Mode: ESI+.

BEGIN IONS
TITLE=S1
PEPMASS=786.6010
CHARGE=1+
86.096 3
125.000 10 C2H6O4P+
184.074 100 C5H15NO4P+
185.080 8
784.585 23
786.600 23 precursor
END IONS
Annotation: Fragments are those of a phosphatidylcholine. Mass fits PC 36:2, C44H84NO8P, as [M+H]+. Retention time: 468 s.

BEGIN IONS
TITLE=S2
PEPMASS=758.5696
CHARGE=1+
97.994 13
125.002 16
143.057 8
173.095 8
184.075 100 C5H15NO4P+
192.932 8
195.099 8
224.913 9
255.057 9
270.998 12
343.114 8
355.874 8
372.009 9
374.847 13
390.991 8
428.013 11
456.842 9
502.341 12
647.051 10
735.924 9
756.075 8
758.572 44 precursor
END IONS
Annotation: Lipid: PC 34:2 (C42H80NO8P, [M+H]+). Retention time: 340 s.

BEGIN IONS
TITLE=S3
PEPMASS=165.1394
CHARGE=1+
82.066 58 C5H8N+
83.087 6 C6H11+
84.960 28
93.071 8 C7H9+
95.086 6 C7H11+
96.081 26 C6H10N+
97.102 14 C7H13+
110.980 5
111.120 47
121.102 10 C9H13+
123.123 7
124.087 6
125.987 14
126.046 12
129.061 13
133.063 5
133.076 6
138.106 9
138.128 100 C9H16N+
139.132 6
152.963 5
163.084 5
END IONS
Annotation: C10H17N2+; most likely C10H16N2 as [M+H]+. No structure assigned. Retention time: 362 s.
Candidates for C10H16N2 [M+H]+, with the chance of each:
2,5-diisocyano-2,5-dimethylhexane, [C-]#[N+]C(C)(C)CCC(C)(C)[N+]#[C-] 30%
1,8-diisocyanooctane, [C-]#[N+]CCCCCCCC[N+]#[C-] 15%
2,2,5,5-tetramethylhexanedinitrile, CC(C)(C#N)CCC(C)(C)C#N 11%
2,5-diisocyano-2,4-dimethylhexane, [C-]#[N+]C(C)C(C)CC(C)(C)[N+]#[C-] 5%
other 39%

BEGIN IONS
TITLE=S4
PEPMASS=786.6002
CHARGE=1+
85.064 3
124.998 4
161.130 3
184.074 100 C5H15NO4P+
185.077 5
283.143 3
297.101 3
369.016 5
376.157 5
414.977 3
527.865 7
572.069 3
587.841 4
597.996 4
599.513 4
600.515 5 C35H71NO4P+
601.827 3
706.941 4
784.191 3
784.577 18
786.594 10
END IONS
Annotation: PC 36:2, C44H84NO8P, [M+H]+; phosphatidylcholine by its class-specific fragments. Retention time: 438 s.

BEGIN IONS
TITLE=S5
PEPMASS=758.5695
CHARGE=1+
80.951 7
124.995 8
145.070 8
184.074 100 C5H15NO4P+
185.081 9 C9H13O4+
201.006 8
204.082 5 C15H10N+
256.968 5
264.272 10
355.057 6
402.720 8
404.899 6
458.819 5
505.845 6
530.803 6
565.393 7
596.274 5
613.507 6
629.370 5
631.039 5
737.077 5
758.571 32 precursor
END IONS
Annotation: [M+H]+ of PC 34:2, C42H80NO8P (rule-based lipid annotation). Retention time: 430 s.

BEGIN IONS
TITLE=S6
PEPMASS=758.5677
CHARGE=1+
86.098 6 C5H12N+
125.000 16 C2H6O4P+
137.072 7
184.075 100 C5H15NO4P+
185.080 9
264.272 7
290.983 6
348.886 7
408.886 6
412.870 8
422.818 6
535.257 6
537.959 5
555.528 6
588.938 5
594.335 6
616.923 5
669.133 6
675.183 5
679.184 8
714.272 5
758.562 28
END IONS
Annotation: Level 3: PC 34:2 | C42H80NO8P | [M+H]+. Retention time: 344 s.

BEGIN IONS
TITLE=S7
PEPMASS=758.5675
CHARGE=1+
140.068 6
184.075 100 C5H15NO4P+
185.076 6
204.949 7
211.097 7 C11H15O4+
215.090 9
250.959 8
288.976 9
290.830 6
298.893 7
330.960 9
363.796 9
455.852 7
470.964 7
498.831 7
524.947 7
534.747 10
553.793 7
607.878 10
631.975 8
680.602 8
758.571 30 precursor
END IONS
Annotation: Lipid: PC 34:2 (C42H80NO8P, [M+H]+). Only the total of carbons and double bonds is known. Retention time: 342 s.

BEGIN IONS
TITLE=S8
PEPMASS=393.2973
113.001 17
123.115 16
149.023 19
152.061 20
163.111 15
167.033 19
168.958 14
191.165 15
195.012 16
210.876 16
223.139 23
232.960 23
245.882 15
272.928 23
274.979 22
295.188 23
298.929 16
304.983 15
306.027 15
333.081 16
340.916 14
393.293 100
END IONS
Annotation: Not annotated. Retention time: 460 s.

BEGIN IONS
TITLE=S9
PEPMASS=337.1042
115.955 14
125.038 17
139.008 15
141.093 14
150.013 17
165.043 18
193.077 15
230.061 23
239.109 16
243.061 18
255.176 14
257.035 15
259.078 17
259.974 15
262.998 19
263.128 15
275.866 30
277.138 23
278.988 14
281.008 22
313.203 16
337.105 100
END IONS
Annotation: Not annotated. Retention time: 404 s.

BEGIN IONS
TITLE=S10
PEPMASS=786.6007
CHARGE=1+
125.002 4
184.075 100 C5H15NO4P+
185.079 6
382.068 4
601.690 4
603.532 3
784.583 15
786.597 15 precursor
END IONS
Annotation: Fragments are those of a phosphatidylcholine. Mass fits PC 36:2, C44H84NO8P, as [M+H]+. Retention time: 447 s.

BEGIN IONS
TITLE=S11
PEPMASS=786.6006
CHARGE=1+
86.099 3
184.074 100 C5H15NO4P+
185.077 7
252.802 4
323.133 3
442.151 3
451.038 3
485.002 4
507.995 3
513.651 3
563.019 3
599.503 5
613.846 4
648.662 4
662.805 4
678.603 3
762.943 3
784.506 5
784.584 10
786.602 19 precursor
END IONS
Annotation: Fragments are those of a phosphatidylcholine. Mass fits PC 36:2, C44H84NO8P, as [M+H]+. Only the total of carbons and double bonds is known. Retention time: 436 s.

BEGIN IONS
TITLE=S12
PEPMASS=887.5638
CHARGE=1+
83.085 6
85.101 4 C6H13+
95.085 8 C7H11+
150.134 4
156.969 4
203.180 9 C15H23+
269.229 11 C20H29+
283.016 4 C15H8O4P+
292.829 4
341.305 27
342.308 4
502.353 4
543.784 5
625.518 8
627.535 100 C41H71O4+
628.539 64
629.545 15
641.578 5 C39H77O6+
659.232 4
793.883 4
843.974 6
862.996 6
END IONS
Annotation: C47H84O13P+; most likely C47H83O13P as [M+H]+. No structure assigned. Retention time: 424 s.

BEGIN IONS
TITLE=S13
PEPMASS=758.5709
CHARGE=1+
142.940 6
184.074 100 C5H15NO4P+
185.075 5
225.154 13
260.837 6
260.894 6
264.002 8
337.154 6
341.278 7
359.936 8
402.987 7
411.157 6
473.003 9
477.904 10
492.507 6
515.693 6
525.390 10
555.249 6
571.230 8
595.808 6
613.208 6
758.565 42
END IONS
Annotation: PC 34:2, C42H80NO8P, [M+H]+; phosphatidylcholine by its class-specific fragments. Retention time: 343 s.

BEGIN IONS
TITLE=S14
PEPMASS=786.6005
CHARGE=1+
86.098 4
125.002 10
184.074 100 C5H15NO4P+
185.076 7
784.585 23
786.596 19
END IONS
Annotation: phosphatidylcholine; PC 36:2; C44H84NO8P; [M+H]+. Retention time: 463 s.

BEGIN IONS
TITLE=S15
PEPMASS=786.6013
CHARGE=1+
125.001 8 C2H6O4P+
184.075 100 C5H15NO4P+
313.277 4
784.581 15
786.598 16 precursor
END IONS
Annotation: PC 36:2, C44H84NO8P, [M+H]+; phosphatidylcholine by its class-specific fragments. Retention time: 456 s.

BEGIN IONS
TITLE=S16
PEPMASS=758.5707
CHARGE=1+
125.058 7
184.075 100 C5H15NO4P+
185.076 14
199.150 8 C15H19+
215.985 11
264.271 14 C18H34N+
271.015 9
303.065 8 C12H16O7P+
381.070 22
418.035 9
457.990 8
475.935 13
517.054 7
605.902 7
607.419 8
617.399 8
639.088 7
661.948 8
688.812 10
711.026 7
746.440 8
752.437 8
END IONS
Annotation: Fragments are those of a phosphatidylcholine. Mass fits PC 34:2, C42H80NO8P, as [M+H]+. Retention time: 426 s.

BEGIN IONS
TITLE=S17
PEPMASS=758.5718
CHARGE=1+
104.108 10 C5H14NO+
134.926 7
137.061 8 C8H9O2+
159.094 7
178.910 9
184.074 100 C5H15NO4P+
185.075 7
185.897 9
271.033 8
383.948 7
392.224 7
410.918 7
414.960 8
460.839 9
512.890 7
536.923 7
547.206 7
598.345 8
600.391 7
607.891 7
616.395 8
758.567 21 precursor
END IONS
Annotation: Lipid: PC 34:2 (C42H80NO8P, [M+H]+). Retention time: 420 s.

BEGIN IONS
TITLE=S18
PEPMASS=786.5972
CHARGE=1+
86.098 6
138.058 4
184.075 100 C5H15NO4P+
185.079 7
252.127 3
262.960 4
336.202 3
354.912 3
362.278 4
375.065 3
415.211 3
505.311 4
530.939 3
552.541 3
558.719 3
599.503 4
600.499 5
682.716 3
784.586 19
786.603 7 precursor
END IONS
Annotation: [M+H]+ of PC 36:2, C44H84NO8P (rule-based lipid annotation). Sum composition; the individual chains are not resolved. Retention time: 435 s.

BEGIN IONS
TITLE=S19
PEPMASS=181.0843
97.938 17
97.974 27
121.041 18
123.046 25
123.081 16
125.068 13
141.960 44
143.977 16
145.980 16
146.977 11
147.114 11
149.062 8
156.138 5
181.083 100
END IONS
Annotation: Unassigned. Retention time: 427 s.

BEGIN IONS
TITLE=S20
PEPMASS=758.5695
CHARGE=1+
86.095 5
125.004 6
170.998 5
176.001 5
184.075 100 C5H15NO4P+
185.080 9
240.166 6
303.070 7
311.990 5
337.127 5
343.792 5
344.814 6
466.890 6
477.366 5
518.244 5
527.298 6
580.819 5
609.253 5
688.999 5
706.751 6
746.950 7
758.578 13 precursor
END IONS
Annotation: Level 3: PC 34:2 | C42H80NO8P | [M+H]+. Retention time: 429 s.

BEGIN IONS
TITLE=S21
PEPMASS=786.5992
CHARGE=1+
125.000 10 C2H6O4P+
184.074 100 C5H15NO4P+
185.078 8
599.502 4
784.593 25
786.604 30 precursor
END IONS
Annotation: PC 36:2, C44H84NO8P, [M+H]+; phosphatidylcholine by its class-specific fragments. Retention time: 469 s.

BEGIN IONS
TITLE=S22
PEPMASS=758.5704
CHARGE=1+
138.054 6
155.042 7
184.073 100 C5H15NO4P+
185.042 9
185.079 9
185.133 8 C14H17+
250.252 6
264.271 10 C18H34N+
296.949 7
310.185 10
311.034 6
552.698 7
593.863 7
624.328 6
631.127 6
645.914 7
650.923 6
661.169 6
714.865 6
747.820 6
755.427 6
758.568 46 precursor
END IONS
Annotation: phosphatidylcholine; PC 34:2; C42H80NO8P; [M+H]+. Retention time: 427 s.

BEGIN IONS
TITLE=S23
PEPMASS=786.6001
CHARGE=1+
125.000 6 C2H6O4P+
184.074 100 C5H15NO4P+
185.082 5 C9H13O4+
603.530 3
784.588 26
786.599 13 precursor
END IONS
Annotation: PC 36:2, C44H84NO8P, [M+H]+; phosphatidylcholine by its class-specific fragments. Retention time: 459 s.

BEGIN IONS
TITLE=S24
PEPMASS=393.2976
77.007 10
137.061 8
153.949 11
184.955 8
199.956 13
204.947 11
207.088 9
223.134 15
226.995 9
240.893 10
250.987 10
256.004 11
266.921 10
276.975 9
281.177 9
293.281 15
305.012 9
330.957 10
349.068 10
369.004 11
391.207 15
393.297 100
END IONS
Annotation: No confident match or formula. Retention time: 409 s.

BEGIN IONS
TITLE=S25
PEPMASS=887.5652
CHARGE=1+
85.102 3
97.106 3
119.085 7
121.100 5
157.100 4
161.132 5
163.060 4
184.074 6
269.230 4
279.233 3
285.283 3
341.307 18 C21H41O3+
395.168 3
627.531 100
628.540 59
629.545 28
630.548 4
700.450 3
775.311 3
831.744 3
843.989 7
885.536 5
END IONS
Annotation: C47H84O13P+; most likely C47H83O13P as [M+H]+. No structure assigned. Retention time: 456 s.

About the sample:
Instrument: maXis 4G
Run type: blank
Dataset: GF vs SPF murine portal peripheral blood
